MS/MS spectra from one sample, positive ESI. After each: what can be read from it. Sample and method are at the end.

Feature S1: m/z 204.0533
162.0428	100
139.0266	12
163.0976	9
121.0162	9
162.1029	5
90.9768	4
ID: Ion C8H11KN3O+, likely [M+K]+ of C8H11N3O; structure open. Class: Organonitrogen compounds. Another ion of the same compound would help confirm this. Estimated probability 0.91. Retention time: 6.7 min.
Peaks:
162.0428 = C6H9KN3+ (loss of C2H2O)
139.0266 = C4H8KN2O+ (loss of C4H3N)
121.0162 = C4H6KN2+ (loss of C4H5NO)

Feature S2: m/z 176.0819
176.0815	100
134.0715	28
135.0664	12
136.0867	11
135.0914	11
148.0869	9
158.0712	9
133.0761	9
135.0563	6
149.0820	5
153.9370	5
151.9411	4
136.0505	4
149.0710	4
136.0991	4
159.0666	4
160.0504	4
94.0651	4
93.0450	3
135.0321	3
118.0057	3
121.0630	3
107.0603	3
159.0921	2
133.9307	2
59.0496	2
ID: Composition C9H10N3O+; not identified further. Estimated probability 0.93. Retention time: 6.6 min.
Peaks:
176.0815 = C9H10N3O+ (precursor)
160.0504 = C8H6N3O+ (loss of CH4)
158.0712 = C9H8N3+ (loss of H2O)
149.0710 = C8H9N2O+ (loss of HCN)
148.0869 = C8H10N3+ (loss of CO)
136.0505 = C6H6N3O+ (loss of C3H4)
135.0563 = C7H7N2O+ (loss of C2H3N)
134.0715 = C7H8N3+ (loss of C2H2O)
133.0761 = C8H9N2+ (loss of HNCO)
107.0603 = C6H7N2+ (loss of C3H3NO)
94.0651 = C6H8N+ (loss of C3H2N2O)
93.0450 = C5H5N2+ (loss of C4H5NO)
59.0496 = C3H7O+

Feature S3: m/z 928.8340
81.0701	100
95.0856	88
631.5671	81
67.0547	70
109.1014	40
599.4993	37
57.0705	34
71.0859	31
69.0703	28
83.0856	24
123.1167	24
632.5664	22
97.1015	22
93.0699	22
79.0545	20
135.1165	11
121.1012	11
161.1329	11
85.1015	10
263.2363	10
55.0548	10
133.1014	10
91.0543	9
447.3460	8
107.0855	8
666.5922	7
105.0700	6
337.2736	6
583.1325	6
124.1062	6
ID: Composition C59H110NO6+; not identified further. Class: Glycerolipids. Estimated probability 1.00. Retention time: 6.5 min.
Peaks:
632.5664 = C40H74NO4+
631.5671 = C41H75O4+
599.4993 = C39H67O4+
447.3460 = C28H47O4+
337.2736 = C21H37O3+
263.2363 = C18H31O+
161.1329 = C12H17+
135.1165 = C10H15+
133.1014 = C10H13+
123.1167 = C9H15+
121.1012 = C9H13+
109.1014 = C8H13+
107.0855 = C8H11+
105.0700 = C8H9+
97.1015 = C7H13+
95.0856 = C7H11+
93.0699 = C7H9+
91.0543 = C7H7+
85.1015 = C6H13+
83.0856 = C6H11+
81.0701 = C6H9+
79.0545 = C6H7+
71.0859 = C5H11+
69.0703 = C5H9+
67.0547 = C5H7+
57.0705 = C4H9+
55.0548 = C4H7+

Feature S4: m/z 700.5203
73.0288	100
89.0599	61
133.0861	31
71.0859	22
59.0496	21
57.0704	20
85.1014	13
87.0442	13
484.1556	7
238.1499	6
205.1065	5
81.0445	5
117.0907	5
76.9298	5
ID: Ion C35H74NO12+, likely [M+NH4]+ of C35H70O12; structure open. Estimated probability 0.95. Retention time: 5.8 min.
Peaks:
205.1065 = C9H17O5+
133.0861 = C6H13O3+
117.0907 = C6H13O2+
89.0599 = C4H9O2+
87.0442 = C4H7O2+
85.1014 = C6H13+
73.0288 = C3H5O2+
71.0859 = C5H11+
59.0496 = C3H7O+
57.0704 = C4H9+
Structure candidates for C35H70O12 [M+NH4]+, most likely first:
CCCCCCCCCCCCOCCOCCOCCOCCOCCOCCOCCOCCOCCOCCC(=O)OCC: 10%
CCCCCCCCCCCCCOCCOCCOCCOCCOCCOCCOCCOCCOCCOCCC(=O)OC: 7%
something else: 83%

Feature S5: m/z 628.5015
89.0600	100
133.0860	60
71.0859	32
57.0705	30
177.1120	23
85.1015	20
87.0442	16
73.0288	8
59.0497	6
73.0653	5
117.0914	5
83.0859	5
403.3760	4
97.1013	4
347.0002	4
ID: Level 3: related to the [M+NH4]+ ion of Polidocanol, CCCCCCCCCCCCOCCOCCOCCOCCOCCOCCOCCOCCOCCO, with +C2H4 (+28.0313 Da). 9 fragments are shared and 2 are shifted. Ion C32H70NO10+, neutral C32H66O10. Suggests C2H4 more (chain two carbons longer, or two methyls). The formula is firmer than the structure. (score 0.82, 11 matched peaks). Retention time: 5.7 min.
Peaks:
177.1120 = C8H17O4+
133.0860 = C6H13O3+
117.0914 = C6H13O2+
97.1013 = C7H13+
89.0600 = C4H9O2+
87.0442 = C4H7O2+
85.1015 = C6H13+
83.0859 = C6H11+
73.0653 = C4H9O+
71.0859 = C5H11+
57.0705 = C4H9+

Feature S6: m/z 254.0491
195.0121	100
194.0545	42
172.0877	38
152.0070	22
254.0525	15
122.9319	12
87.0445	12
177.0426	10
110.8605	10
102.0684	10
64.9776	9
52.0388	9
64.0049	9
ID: Unassigned. Retention time: 6.7 min.

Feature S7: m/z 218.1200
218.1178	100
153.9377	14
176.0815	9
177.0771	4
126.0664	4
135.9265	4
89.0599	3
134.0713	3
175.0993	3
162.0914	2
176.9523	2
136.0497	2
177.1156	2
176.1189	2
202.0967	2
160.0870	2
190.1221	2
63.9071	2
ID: No annotation. Retention time: 6.1 min.

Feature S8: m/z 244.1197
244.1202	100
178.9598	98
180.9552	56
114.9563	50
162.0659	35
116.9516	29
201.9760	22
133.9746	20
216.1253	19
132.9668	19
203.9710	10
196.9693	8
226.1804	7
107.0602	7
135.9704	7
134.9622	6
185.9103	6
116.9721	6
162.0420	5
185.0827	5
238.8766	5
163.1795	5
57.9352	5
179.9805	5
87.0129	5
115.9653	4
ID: Unknown. Retention time: 6.4 min.

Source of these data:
Instrument: Q Exactive
Study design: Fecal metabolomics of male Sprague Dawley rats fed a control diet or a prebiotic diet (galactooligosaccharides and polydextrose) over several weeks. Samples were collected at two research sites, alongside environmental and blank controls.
Run type: standard
Material: sulfa drug standard mix (sulfamethazine, sulfamethizole, sulfachloropyridazine, amitriptyline, coumarin 314)
Title: ONR RatStudy
